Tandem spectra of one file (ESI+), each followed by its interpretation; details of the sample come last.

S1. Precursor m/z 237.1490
105.0701/8 C8H9+
109.0651/6 C7H9O+
119.0842/7
129.0667/4
131.0861/3 C10H11+
133.1000/5 C10H13+
135.0814/7 C9H11O+
144.0943/5 C11H12+•
151.0751/5 C9H11O2+ (loss of C5H10O)
152.0846/3
159.1168/11 C12H15+ (loss of C2H6O3)
160.1184/6
163.0749/10 C10H11O2+ (loss of C4H10O)
164.0817/5
177.1277/8 C12H17O+ (loss of C2H4O2)
181.0854/16 C10H13O3+ (loss of C4H8)
219.1379/8 C14H19O2+ (loss of H2O)
237.1494/100 C14H21O3+ (precursor)
Result: Composition C14H21O3+; not identified further. Retention time: 180 s.

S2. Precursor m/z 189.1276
105.0703/15 C8H9+ (loss of C5H8O)
117.0693/13 C9H9+ (loss of C4H8O)
119.0861/12 C9H11+ (loss of C4H6O)
128.0610/14 C10H8+•
129.0709/11 C10H9+ (loss of C3H8O)
131.0848/17 C10H11+ (loss of C3H6O)
132.0903/10
141.0708/21 C11H9+ (loss of C2H8O)
145.1018/26 C11H13+ (loss of C2H4O)
147.1167/48 C11H15+ (loss of C2H2O)
156.0930/36 C12H12+•
159.0801/18 C11H11O+ (loss of C2H6)
159.1151/10
171.1168/41 C13H15+ (loss of H2O)
172.0910/10
172.1177/11
174.1043/13 C12H14O+•
189.1273/100 C13H17O+ (precursor)
Result: Likely formula C13H16O ([M+H]+, ion C13H17O+). Retention time: 185 s.

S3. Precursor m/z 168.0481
96.0817/3 C6H10N+ (loss of C2OS)
98.0044/3
99.0149/2
121.0997/3
124.0216/6 C6H6NS+ (loss of C2H4O)
124.0833/2
125.0284/5 C6H7NS+•
126.0015/10 C5H4NOS+ (loss of C3H6)
127.0084/6 C5H5NOS+•
127.9964/2
138.0356/1
140.0532/4 C7H10NS+ (loss of CO)
153.0242/9 C7H7NOS+•
155.0218/1
166.0318/1
168.0484/100 C8H10NOS+ (precursor)
Result: Composition C8H10NOS+; not identified further. Retention time: 177 s.

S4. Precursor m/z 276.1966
105.0692/16 C8H9+
121.0651/37 C8H9O+
138.0913/8 C8H12NO+
145.1013/10 C11H13+
147.1159/15 C11H15+
159.0808/34 C11H11O+
160.0860/7
167.0885/11
173.0945/10
178.0774/7
180.1361/11
197.1306/15
201.1638/9 C15H21+ (loss of C2H5NO2)
215.1424/100 C15H19O+ (loss of C2H7NO)
216.1459/23
217.1471/7
274.2749/16
276.1957/57 C17H26NO2+ (precursor)
Result: Composition C17H26NO2+; not identified further. Retention time: 206 s.

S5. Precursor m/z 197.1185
91.0536/5 C7H7+
105.0700/21 C8H9+ (loss of C3H8O3)
107.0850/19 C8H11+ (loss of C3H6O3)
109.1004/4 C8H13+ (loss of C3H4O3)
117.0705/3
119.0855/4 C9H11+ (loss of C2H6O3)
131.0855/3 C10H11+ (loss of CH6O3)
133.1014/34 C10H13+ (loss of CH2O2 + H2O)
134.1043/4
135.1168/27 C10H15+ (loss of CH2O3)
136.1204/3
137.0968/3 C9H13O+ (loss of C2H4O2)
151.1113/4 C10H15O+ (loss of CH2O2)
161.0958/25 C11H13O+ (loss of 2 H2O)
162.0985/3
179.1071/98 C11H15O2+ (loss of H2O)
180.1095/12
197.1178/100 C11H17O3+ (precursor)
Result: Putatively Loliolide (C11H16O3, [M+H]+): C1(C)(C)CC(O)CC2(C)OC(=O)C=C12. Retention time: 168 s.

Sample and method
Source: Cyanobacteria
MS platform: maXis
Project: Cyanobacteria Plate 32 33 34
